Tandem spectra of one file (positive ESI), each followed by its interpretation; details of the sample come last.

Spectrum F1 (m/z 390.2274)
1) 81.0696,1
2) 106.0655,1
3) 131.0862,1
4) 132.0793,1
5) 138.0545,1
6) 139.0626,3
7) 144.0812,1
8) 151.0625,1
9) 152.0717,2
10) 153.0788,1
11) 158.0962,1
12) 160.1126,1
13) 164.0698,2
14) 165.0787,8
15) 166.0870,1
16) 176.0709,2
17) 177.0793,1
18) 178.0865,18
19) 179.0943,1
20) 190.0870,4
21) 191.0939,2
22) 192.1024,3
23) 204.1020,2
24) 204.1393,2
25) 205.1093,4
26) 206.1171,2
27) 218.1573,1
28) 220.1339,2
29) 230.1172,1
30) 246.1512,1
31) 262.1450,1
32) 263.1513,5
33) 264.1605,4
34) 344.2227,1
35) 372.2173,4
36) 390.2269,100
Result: Composition C22H32NO5+; not identified further. RT = 547 s Energy setting: 32.
Fragment ions: 390.2269: C22H32NO5+ (precursor) | 372.2173: C22H30NO4+ (loss of H2O) | 344.2227: C21H30NO3+ (loss of CH2O2) | 264.1605: C15H22NO3+ | 263.1513: C15H21NO3+• | 262.1450: C15H20NO3+ | 220.1339: C13H18NO2+ | 206.1171: C12H16NO2+ | 205.1093: C12H15NO2+• | 204.1393: C13H18NO+ | 204.1020: C12H14NO2+ | 192.1024: C11H14NO2+ | 190.0870: C11H12NO2+ | 178.0865: C10H12NO2+ | 176.0709: C10H10NO2+ | 166.0870: C9H12NO2+ | 165.0787: C9H11NO2+• | 164.0698: C9H10NO2+ | 158.0962: C11H12N+ | 152.0717: C8H10NO2+ | 144.0812: C10H10N+ | 139.0626: C7H9NO2+• | 138.0545: C7H8NO2+ | 106.0655: C7H8N+ | 81.0696: C6H9+

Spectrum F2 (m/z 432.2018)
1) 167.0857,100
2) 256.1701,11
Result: Composition C23H30NO7+; not identified further. Class: Organooxygen compounds. RT = 548 s Energy setting: 32.
Fragment ions: 256.1701: C17H22NO+ | 167.0857: C13H11+

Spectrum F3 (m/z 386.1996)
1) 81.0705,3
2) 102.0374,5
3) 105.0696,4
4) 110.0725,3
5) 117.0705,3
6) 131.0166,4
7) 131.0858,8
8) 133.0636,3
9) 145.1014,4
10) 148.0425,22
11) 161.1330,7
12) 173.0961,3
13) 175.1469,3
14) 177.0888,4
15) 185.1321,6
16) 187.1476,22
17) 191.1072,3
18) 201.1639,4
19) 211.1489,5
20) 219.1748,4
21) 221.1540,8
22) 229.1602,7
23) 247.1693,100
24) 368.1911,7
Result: C19H32NO5S+; most likely C19H31NO5S as [M+H]+. No structure assigned. RT = 549 s Energy setting: 32.
Fragment ions: 247.1693: C16H23O2+ | 221.1540: C14H21O2+ | 211.1489: C16H19+ | 201.1639: C15H21+ | 187.1476: C14H19+ | 185.1321: C14H17+ | 161.1330: C12H17+ | 148.0425: C5H10NO2S+ | 145.1014: C11H13+ | 131.0858: C10H11+ | 131.0166: C5H7O2S+ | 105.0696: C8H9+ | 102.0374: C4H8NS+

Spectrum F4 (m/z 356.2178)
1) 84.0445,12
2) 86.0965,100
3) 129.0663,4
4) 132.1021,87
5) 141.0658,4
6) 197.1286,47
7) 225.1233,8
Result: Composition C17H30N3O5+; not identified further. RT = 551 s Energy setting: 32.
Fragment ions: 225.1233: C11H17N2O3+ | 197.1286: C10H17N2O2+ | 132.1021: C6H14NO2+ | 129.0663: C5H9N2O2+ | 86.0965: C5H12N+ | 84.0445: C4H6NO+

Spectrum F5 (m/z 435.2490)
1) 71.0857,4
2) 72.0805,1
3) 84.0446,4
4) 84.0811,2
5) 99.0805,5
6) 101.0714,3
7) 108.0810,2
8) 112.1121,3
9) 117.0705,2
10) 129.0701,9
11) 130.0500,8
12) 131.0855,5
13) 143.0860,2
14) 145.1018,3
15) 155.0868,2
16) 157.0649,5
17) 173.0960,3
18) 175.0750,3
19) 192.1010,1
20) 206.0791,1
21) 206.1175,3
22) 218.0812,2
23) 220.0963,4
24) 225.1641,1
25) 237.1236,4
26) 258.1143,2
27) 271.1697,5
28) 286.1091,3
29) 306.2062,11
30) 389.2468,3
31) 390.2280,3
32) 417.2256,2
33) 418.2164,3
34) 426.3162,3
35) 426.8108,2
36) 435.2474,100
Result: Ion formula probably C23H35N2O6+. RT = 551 s Energy setting: 32.
Fragment ions: 435.2474: C23H35N2O6+ (precursor) | 390.2280: C22H32NO5+ (loss of CH3NO) | 306.2062: C18H28NO3+ | 271.1697: C18H23O2+ | 237.1236: C12H17N2O3+ | 225.1641: C17H21+ | 220.0963: C12H14NO3+ | 218.0812: C12H12NO3+ | 206.1175: C12H16NO2+ | 175.0750: C11H11O2+ | 173.0960: C12H13O+ | 157.0649: C11H9O+ | 145.1018: C11H13+ | 143.0860: C11H11+ | 131.0855: C10H11+ | 130.0500: C5H8NO3+ | 129.0701: C10H9+ | 117.0705: C9H9+ | 112.1121: C7H14N+ | 108.0810: C7H10N+ | 101.0714: C4H9N2O+ | 99.0805: C6H11O+ | 84.0811: C5H10N+ | 84.0446: C4H6NO+ | 72.0805: C4H10N+ | 71.0857: C5H11+

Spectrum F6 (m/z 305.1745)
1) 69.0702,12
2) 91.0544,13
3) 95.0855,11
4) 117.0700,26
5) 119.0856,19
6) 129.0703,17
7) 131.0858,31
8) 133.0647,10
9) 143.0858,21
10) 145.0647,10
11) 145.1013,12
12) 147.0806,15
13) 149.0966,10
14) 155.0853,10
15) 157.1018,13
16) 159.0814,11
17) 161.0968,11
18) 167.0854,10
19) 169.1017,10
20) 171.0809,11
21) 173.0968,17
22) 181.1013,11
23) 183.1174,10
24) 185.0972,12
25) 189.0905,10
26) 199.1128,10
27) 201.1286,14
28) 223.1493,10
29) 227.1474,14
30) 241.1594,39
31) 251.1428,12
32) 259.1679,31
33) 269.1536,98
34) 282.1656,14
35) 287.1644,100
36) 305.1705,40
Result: Composition C18H25O4+; not identified further. RT = 551 s Energy setting: 32.
Fragment ions: 287.1644: C18H23O3+ (loss of H2O) | 269.1536: C18H21O2+ (loss of 2 H2O) | 251.1428: C18H19O+ (loss of 3 H2O) | 241.1594: C17H21O+ (loss of CH2O2 + H2O) | 223.1493: C17H19+ (loss of CH6O4) | 199.1128: C14H15O+ | 189.0905: C12H13O2+ | 185.0972: C13H13O+ | 183.1174: C14H15+ | 173.0968: C12H13O+ | 171.0809: C12H11O+ | 169.1017: C13H13+ | 167.0854: C13H11+ | 161.0968: C11H13O+ | 159.0814: C11H11O+ | 157.1018: C12H13+ | 155.0853: C12H11+ | 149.0966: C10H13O+ | 147.0806: C10H11O+ | 145.1013: C11H13+ | 145.0647: C10H9O+ | 143.0858: C11H11+ | 133.0647: C9H9O+ | 131.0858: C10H11+ | 129.0703: C10H9+ | 119.0856: C9H11+ | 117.0700: C9H9+ | 95.0855: C7H11+ | 91.0544: C7H7+ | 69.0702: C5H9+

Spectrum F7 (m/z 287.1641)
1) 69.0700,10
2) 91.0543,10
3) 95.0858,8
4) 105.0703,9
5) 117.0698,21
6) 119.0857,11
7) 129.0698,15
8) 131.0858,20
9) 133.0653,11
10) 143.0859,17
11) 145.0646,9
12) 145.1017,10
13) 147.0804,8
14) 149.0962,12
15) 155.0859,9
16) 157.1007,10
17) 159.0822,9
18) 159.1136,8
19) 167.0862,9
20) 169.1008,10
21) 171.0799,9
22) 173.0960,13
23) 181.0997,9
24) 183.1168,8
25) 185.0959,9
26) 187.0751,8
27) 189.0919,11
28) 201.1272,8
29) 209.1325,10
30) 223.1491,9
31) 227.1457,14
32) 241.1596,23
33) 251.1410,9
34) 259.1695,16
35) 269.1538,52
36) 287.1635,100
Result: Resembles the [M+H-H2O]+ spectrum of parthenolide (C=C1C(=O)OC2C1CCC(C)=CCCC1(C)OC21, m/z 231.1380); the precursor differs by +C3H4O. Ion formula C18H23O3+. The link is tentative. Possibly an in-source product of F6. RT = 552 s Energy setting: 32.
Fragment ions: 287.1635: C18H23O3+ (precursor) | 269.1538: C18H21O2+ (loss of H2O) | 259.1695: C17H23O2+ (loss of CO) | 241.1596: C17H21O+ (loss of CH2O2) | 201.1272: C14H17O+ (loss of C4H6O2) | 189.0919: C12H13O2+ (loss of C6H10O) | 185.0959: C13H13O+ | 173.0960: C12H13O+ | 171.0799: C12H11O+ | 169.1008: C13H13+ | 157.1007: C12H13+ | 155.0859: C12H11+ | 149.0962: C10H13O+ | 147.0804: C10H11O+ | 145.1017: C11H13+ | 143.0859: C11H11+ | 133.0653: C9H9O+ | 131.0858: C10H11+ | 129.0698: C10H9+ | 119.0857: C9H11+ | 117.0698: C9H9+ | 105.0703: C8H9+ | 95.0858: C7H11+ | 91.0543: C7H7+

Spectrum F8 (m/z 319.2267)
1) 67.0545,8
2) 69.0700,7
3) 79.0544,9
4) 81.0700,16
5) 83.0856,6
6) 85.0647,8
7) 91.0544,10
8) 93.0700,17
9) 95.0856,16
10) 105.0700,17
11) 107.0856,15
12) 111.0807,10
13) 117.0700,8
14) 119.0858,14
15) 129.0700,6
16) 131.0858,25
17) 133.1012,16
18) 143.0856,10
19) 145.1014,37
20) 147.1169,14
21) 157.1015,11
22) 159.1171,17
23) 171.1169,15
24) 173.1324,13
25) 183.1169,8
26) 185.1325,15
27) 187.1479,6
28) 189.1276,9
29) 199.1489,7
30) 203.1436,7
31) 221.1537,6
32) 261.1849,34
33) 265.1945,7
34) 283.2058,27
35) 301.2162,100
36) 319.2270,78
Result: Composition C20H31O3+; not identified further. RT = 554 s Energy setting: 32.
Fragment ions: 319.2270: C20H31O3+ (precursor) | 301.2162: C20H29O2+ (loss of H2O) | 283.2058: C20H27O+ (loss of 2 H2O) | 265.1945: C20H25+ (loss of 3 H2O) | 261.1849: C17H25O2+ (loss of C3H6O) | 221.1537: C14H21O2+ (loss of C6H10O) | 203.1436: C14H19O+ | 199.1489: C15H19+ | 189.1276: C13H17O+ | 187.1479: C14H19+ | 185.1325: C14H17+ | 173.1324: C13H17+ | 171.1169: C13H15+ | 159.1171: C12H15+ | 157.1015: C12H13+ | 147.1169: C11H15+ | 145.1014: C11H13+ | 143.0856: C11H11+ | 133.1012: C10H13+ | 131.0858: C10H11+ | 129.0700: C10H9+ | 119.0858: C9H11+ | 117.0700: C9H9+ | 111.0807: C7H11O+ | 107.0856: C8H11+ | 105.0700: C8H9+ | 95.0856: C7H11+ | 93.0700: C7H9+ | 91.0544: C7H7+ | 85.0647: C5H9O+ | 83.0856: C6H11+ | 81.0700: C6H9+ | 79.0544: C6H7+ | 69.0700: C5H9+ | 67.0545: C5H7+

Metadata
Organism or sample type: Homo sapiens
Instrument: Thermo Q Exactive HF-X Orbitrap
Birth outcome: Live birth
Clinical group: low semen quality
Material: seminal plasma
Run details: seminal quality: LSQ
Title: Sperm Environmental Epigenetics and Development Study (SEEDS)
